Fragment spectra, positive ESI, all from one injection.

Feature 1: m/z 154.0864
s 50-100% | 154.0864 [C8H12NO2+ precursor] 136.0395 124.0759 [C7H10NO+] 108.0809 [C7H10N+]
m 15-50% | 150.0076 136.0758 [C8H10NO+] 126.0915 [C7H12NO+] 125.0710 111.0442 [C6H7O2+] 109.1013 109.0650 [C7H9O+] 107.0857 107.0493 [C7H7O+] 95.0857 [C7H11+] 95.0493 [C6H7O+] 93.0700 [C7H9+] 91.0544 [C7H7+] 81.0702 [C6H9+]
Annotation: Ion formula C8H12NO2+; adduct and structure open. Confidence 0.97. Retention 1.3 min.

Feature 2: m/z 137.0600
s 50-100% | 137.0600 [C8H9O2+ precursor] 91.0544 [C7H7+]
m 15-50% | 122.0362 [C7H6O2+•] 120.0446 109.0650 [C7H9O+] 81.0702 [C6H9+]
w 0-15% | 119.0494 [C8H7O+] 110.0605 109.1014 109.0286 [C6H5O2+] 95.0857 95.0494 [C6H7O+] 94.0415 93.0700 [C7H9+] 92.0577 79.0546 [C6H7+] 67.0547 [C5H7+] 56.9654
Annotation: Ion formula C8H9O2+; adduct and structure open. Confidence 1.00. Retention 1.3 min.

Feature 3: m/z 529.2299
s 50-100% | 130.0500 [C5H8NO3+]
m 15-50% | 265.1183 [C13H17N2O4+]
w 0-15% | 266.1215 248.0917 [C13H14NO4+] 247.1078 [C13H15N2O3+] 219.1134 147.0766 [C5H11N2O3+] 136.0759 [C8H10NO+] 131.0537 129.0660 [C5H9N2O2+] 102.0550 101.0711 91.0543 [C7H7+] 84.0446 [C4H6NO+] 83.0606
Annotation: Ion formula C26H33N4O8+; adduct and structure open. Confidence 1.00. Retention 1.4 min.
Chance of each structure for C13H16N2O4 [2M+H]+: 0.30 Phenylacetylglutamine, NC(=O)CCC(NC(=O)Cc1ccccc1)C(=O)O | 0.70 none of these

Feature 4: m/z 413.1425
s 50-100% | 281.0992 [C10H13N6O4+] 162.0413 [C6H4N5O+] 136.0620 [C5H6N5+]
m 15-50% | 325.0634 120.0657 [C4H10NO3+] 118.0653
w 0-15% | 343.0746 282.1021 238.1071 237.1268 236.0922 236.0552 213.1236 208.0056 190.0498 163.0454 105.0337 70.0655
Annotation: Tentative: N6-Threonylcarbamoyladenosine (C15H20N6O8, [M+H]+), CC(O)C(NC(=O)Nc1ncnc2c1ncn2C1OC(CO)C(O)C1O)C(=O)O, or a close isomer. Retention 1.4 min.

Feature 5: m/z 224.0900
s 50-100% | 106.0500 [C3H8NO3+] 91.0544 [C7H7+]
m 15-50% | 206.1171 113.0598 [C6H9O2+] 88.0395 [C3H6NO2+] 60.0449 [C2H6NO+]
w 0-15% | 224.0927 [C11H14NO4+ precursor] 206.0818 [C11H12NO3+] 205.0983 178.0863 [C10H12NO2+] 177.1027 168.0770 149.0602 [C9H9O2+] 121.0285 [C7H5O2+] 107.0488 [C7H7O+] 105.0337 [C7H5O+] 95.0494 [C6H7O+] 71.0496 [C4H7O+]
Annotation: Ion C11H14NO4+, likely [M+H]+ of C11H13NO4; structure open. Class: Carboxylic acids and derivatives. Confidence 0.94. Retention 1.5 min.
Chance of each structure for C11H13NO4 [M+H]+: 0.21 phenylacetylserine, O=C(Cc1ccccc1)NC(CO)C(=O)O | 0.79 none of these

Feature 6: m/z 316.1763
s 50-100% | 316.1754 [C15H26NO6+ precursor] 85.0286 [C4H5O2+]
m 15-50% | 216.1234 [C10H18NO4+] 155.0704 [C8H11O3+] 137.0599 [C8H9O2+] 109.0649 [C7H9O+] 60.0813 [C3H10N+]
w 0-15% | 257.1024 [C12H17O6+] 239.0916 [C12H15O5+] 173.0811 [C8H13O4+] 141.0548 [C7H9O3+] 140.0706 [C7H10NO2+] 127.0754 [C7H11O2+] 123.0806 [C8H11O+] 95.0856 [C7H11+] 86.0967 [C5H12N+] 86.0319 81.0701 [C6H9+]
Annotation: Level 3: CAR 8:2;O2 | C15H25NO6 | [M+H]+. Retention 1.5 min.

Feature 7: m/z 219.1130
s 50-100% | 219.1132 [C12H15N2O2+ precursor] 136.0758 [C8H10NO+] 84.0446 [C4H6NO+]
m 15-50% | 105.0336 [C7H5O+] 91.0543 [C7H7+] 56.0500 [C3H6N+]
w 0-15% | 210.0440 201.1025 [C12H13N2O+] 137.0797 133.0761 [C8H9N2+] 112.1122 102.0550 [C4H8NO2+] 101.0710 [C4H9N2O+] 97.0761 [C5H9N2+] 95.0493 86.0965 85.0286 [C4H5O2+] 83.0606 [C4H7N2+]
Annotation: Ion C12H15N2O2+, likely [M+H]+ of C12H14N2O2; structure open. Confidence 0.83. Retention 1.5 min.

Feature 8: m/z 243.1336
s 50-100% | 130.0500 [C5H8NO3+]
m 15-50% | 147.0766 [C5H11N2O3+] 129.0660 [C5H9N2O2+] 85.0286 [C4H5O2+] 84.0446 [C4H6NO+] 69.0703 [C5H9+]
w 0-15% | 243.1342 [C11H19N2O4+ precursor] 226.1077 [C11H16NO4+] 225.1242 197.1286 [C10H17N2O2+] 185.0814 [C9H13O4+] 114.0915 [C6H12NO+] 105.0336 101.0710 [C4H9N2O+] 97.0649 [C6H9O+] 86.0966 [C5H12N+] 83.0606 [C4H7N2+] 83.0494 [C5H7O+]
Annotation: Ion C11H19N2O4+, likely [M+H]+ of C11H18N2O4; structure open. Confidence 0.72. Retention 1.6 min.

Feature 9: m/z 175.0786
s 50-100% | 69.0703 [C5H9+]
m 15-50% | 73.0651 [C4H9O+] 61.0111 [C2H5S+]
w 0-15% | 175.0767 156.1021 134.0601 130.0653 115.0755 [C6H11O2+] 100.0758 97.0649 [C6H9O+] 90.0551 87.0265 [C4H7S+] 86.0966 85.0650 73.0288 70.0736 57.0704 55.0548
Annotation: Ion formula C8H15O2S+; adduct and structure open. Confidence 0.94. Retention 1.7 min.

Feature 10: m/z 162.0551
s 50-100% | 105.0336 [C7H5O+]
m 15-50% | 162.0548 [C9H8NO2+ precursor]
w 0-15% | 144.0447 135.0917 134.0602 [C8H8NO+] 120.0809 118.0653 [C8H8N+] 106.0370 104.0494 103.0391 102.0916 95.0491 91.0543 85.0285 69.0704 60.0813
Annotation: Ion formula C9H8NO2+; adduct and structure open. Confidence 0.99. Retention 1.7 min.

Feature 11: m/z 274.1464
s 50-100% | 135.1169 [C10H15+]
m 15-50% | 153.1275 [C10H17O+] 107.0856 [C8H11+] 93.0700 [C7H9+]
w 0-15% | 274.1490 [C13H24NO3S+ precursor] 256.1371 136.1203 133.1014 122.0271 [C3H8NO2S+] 116.0707 [C5H10NO2+] 109.1013 [C8H13+] 105.0700 97.0649 [C6H9O+] 95.0856 [C7H11+] 91.0543 88.0394 79.0544 69.0703
Annotation: Ion formula C13H24NO3S+; adduct and structure open. Confidence 0.99. Retention 1.7 min.

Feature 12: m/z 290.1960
s 50-100% | 290.1960 [C14H28NO5+ precursor] 87.0806 [C5H11O+] 85.0286 [C4H5O2+]
m 15-50% | 145.0497 [C6H9O4+] 60.0813 [C3H10N+] 59.0497 [C3H7O+]
w 0-15% | 273.1232 245.0957 144.1021 [C7H14NO2+] 143.9937 132.1020 130.0501 129.0911 122.0272 109.0649 [C7H9O+] 101.0598 [C5H9O2+] 86.0967 [C5H12N+] 83.0858
Annotation: Fragments are those of a acylcarnitine. Mass fits CAR 7:0;O, C14H27NO5, as [M+H]+. Retention 1.7 min.

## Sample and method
Species: Homo sapiens
MS platform: Q Exactive
Method: C18 positive ESI, Q Exactive
Extract: methanol
Clinical group: healthy
Material: urine
Data set: Amerindians UrbanizationGradient
Keywords: feces, urine, skin, urban
